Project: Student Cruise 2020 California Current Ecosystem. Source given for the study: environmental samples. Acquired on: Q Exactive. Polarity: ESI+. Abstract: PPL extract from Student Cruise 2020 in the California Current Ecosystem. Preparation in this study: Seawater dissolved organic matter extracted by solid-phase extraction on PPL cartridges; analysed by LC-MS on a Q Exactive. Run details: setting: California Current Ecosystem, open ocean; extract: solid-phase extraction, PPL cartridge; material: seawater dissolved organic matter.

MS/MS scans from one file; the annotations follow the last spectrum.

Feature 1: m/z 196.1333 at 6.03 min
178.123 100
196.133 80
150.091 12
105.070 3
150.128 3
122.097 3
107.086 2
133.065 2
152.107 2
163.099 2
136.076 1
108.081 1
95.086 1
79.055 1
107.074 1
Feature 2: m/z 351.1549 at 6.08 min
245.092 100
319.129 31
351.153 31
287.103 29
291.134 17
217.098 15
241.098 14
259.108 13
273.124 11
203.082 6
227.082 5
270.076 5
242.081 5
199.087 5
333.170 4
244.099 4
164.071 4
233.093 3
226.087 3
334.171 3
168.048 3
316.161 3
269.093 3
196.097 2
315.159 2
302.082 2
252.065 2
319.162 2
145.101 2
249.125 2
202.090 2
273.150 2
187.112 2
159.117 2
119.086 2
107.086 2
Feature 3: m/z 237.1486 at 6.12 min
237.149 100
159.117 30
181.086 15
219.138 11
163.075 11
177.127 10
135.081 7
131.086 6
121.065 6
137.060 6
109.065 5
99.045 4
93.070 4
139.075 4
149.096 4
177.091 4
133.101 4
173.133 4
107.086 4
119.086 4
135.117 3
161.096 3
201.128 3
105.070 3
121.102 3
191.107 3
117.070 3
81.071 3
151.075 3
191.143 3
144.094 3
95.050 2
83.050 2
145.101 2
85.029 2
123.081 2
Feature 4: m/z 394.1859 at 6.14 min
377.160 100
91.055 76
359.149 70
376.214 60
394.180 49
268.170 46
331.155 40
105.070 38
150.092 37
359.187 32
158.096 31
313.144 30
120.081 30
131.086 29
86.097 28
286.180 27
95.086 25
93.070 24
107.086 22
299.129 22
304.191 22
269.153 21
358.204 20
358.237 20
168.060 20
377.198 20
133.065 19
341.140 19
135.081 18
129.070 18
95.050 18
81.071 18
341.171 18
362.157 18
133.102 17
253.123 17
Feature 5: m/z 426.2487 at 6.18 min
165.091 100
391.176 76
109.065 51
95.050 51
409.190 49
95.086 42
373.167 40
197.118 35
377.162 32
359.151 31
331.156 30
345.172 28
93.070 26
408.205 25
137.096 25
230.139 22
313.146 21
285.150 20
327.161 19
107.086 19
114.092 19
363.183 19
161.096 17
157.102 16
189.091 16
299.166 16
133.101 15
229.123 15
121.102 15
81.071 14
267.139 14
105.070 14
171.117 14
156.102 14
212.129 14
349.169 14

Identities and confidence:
1 (196.1333): The ion is C11H18NO2+. (p = 1.00).
Peaks: m/z 196.133 precursor | m/z 178.123 C11H16NO+ (loss of H2O) | m/z 150.091 C9H12NO+ (loss of C2H6O)
2 (351.1549): The ion is C17H23N2O6+.
Peaks: m/z 351.153 precursor | m/z 319.129 C16H19N2O5+ (loss of CH4O) | m/z 291.134 C15H19N2O4+ (loss of C2H4O2) | m/z 273.124 C15H17N2O3+ (loss of C2H6O3) | m/z 259.108 C14H15N2O3+ (loss of C3H8O3) | m/z 245.092 C13H13N2O3+ | m/z 242.081 C14H12NO3+ | m/z 241.098 C14H13N2O2+ | m/z 217.098 C12H13N2O2+ | m/z 203.082 C11H11N2O2+ | m/z 199.087 C12H11N2O+
3 (237.1486): Likely formula C14H20O3 ([M+H]+, ion C14H21O3+).
Peaks: m/z 237.149 precursor | m/z 219.138 C14H19O2+ (loss of H2O) | m/z 201.128 C14H17O+ (loss of 2 H2O) | m/z 191.143 C13H19O+ (loss of CH2O2) | m/z 191.107 C12H15O2+ (loss of C2H6O) | m/z 181.086 C10H13O3+ (loss of C4H8) | m/z 177.127 C12H17O+ (loss of C2H4O2) | m/z 177.091 C11H13O2+ (loss of C3H8O) | m/z 173.133 C13H17+ (loss of CH2O2 + H2O) | m/z 163.075 C10H11O2+ (loss of C4H10O) | m/z 161.096 C11H13O+ (loss of C3H8O2) | m/z 159.117 C12H15+ (loss of C2H6O3) | m/z 151.075 C9H11O2+ (loss of C5H10O) | m/z 149.096 C10H13O+ (loss of C4H8O2) | m/z 139.075 C8H11O2+ (loss of C6H10O) | m/z 137.060 C8H9O2+ | m/z 135.117 C10H15+ | m/z 135.081 C9H11O+ | m/z 131.086 C10H11+ | m/z 123.081 C8H11O+ | m/z 121.102 C9H13+ | m/z 121.065 C8H9O+ | m/z 119.086 C9H11+ | m/z 117.070 C9H9+ | m/z 109.065 C7H9O+ | m/z 107.086 C8H11+ | m/z 105.070 C8H9+ | m/z 99.045 C5H7O2+ | m/z 95.050 C6H7O+ | m/z 93.070 C7H9+ | m/z 85.029 C4H5O2+ | m/z 83.050 C5H7O+ | m/z 81.071 C6H9+
4 (394.1859): The ion is C20H28NO7+.
Peaks: m/z 377.160 C20H25O7+ (loss of NH3) | m/z 359.149 C20H23O6+ (loss of H2O + NH3) | m/z 341.140 C20H21O5+ (loss of 2 H2O + NH3) | m/z 331.155 C19H23O5+ (loss of CH5NO2) | m/z 313.144 C19H21O4+ (loss of CH7NO3) | m/z 304.191 C18H26NO3+ (loss of C2H2O4) | m/z 299.129 C18H19O4+ (loss of C2H9NO3) | m/z 268.170 C18H22NO+ | m/z 253.123 C17H17O2+ | m/z 158.096 C11H12N+ | m/z 150.092 C9H12NO+ | m/z 135.081 C9H11O+ | m/z 133.065 C9H9O+ | m/z 131.086 C10H11+ | m/z 129.070 C10H9+ | m/z 107.086 C8H11+ | m/z 105.070 C8H9+ | m/z 95.086 C7H11+ | m/z 95.050 C6H7O+ | m/z 93.070 C7H9+ | m/z 91.055 C7H7+ | m/z 81.071 C6H9+
5 (426.2487): The ion is C22H36NO7+. This ion alone may not settle the call. (p = 0.97).
Peaks: m/z 345.172 C20H25O5+ (loss of C2H11NO2) | m/z 331.156 C19H23O5+ (loss of C3H13NO2) | m/z 327.161 C20H23O4+ (loss of C2H13NO3) | m/z 299.166 C19H23O3+ | m/z 230.139 C11H20NO4+ | m/z 229.123 C15H17O2+ | m/z 212.129 C11H18NO3+ | m/z 197.118 C11H17O3+ | m/z 189.091 C12H13O2+ | m/z 171.117 C13H15+ | m/z 165.091 C10H13O2+ | m/z 161.096 C11H13O+ | m/z 157.102 C12H13+ | m/z 156.102 C8H14NO2+ | m/z 137.096 C9H13O+ | m/z 121.102 C9H13+ | m/z 114.092 C6H12NO+ | m/z 109.065 C7H9O+ | m/z 107.086 C8H11+ | m/z 105.070 C8H9+ | m/z 95.086 C7H11+ | m/z 95.050 C6H7O+ | m/z 93.070 C7H9+ | m/z 81.071 C6H9+
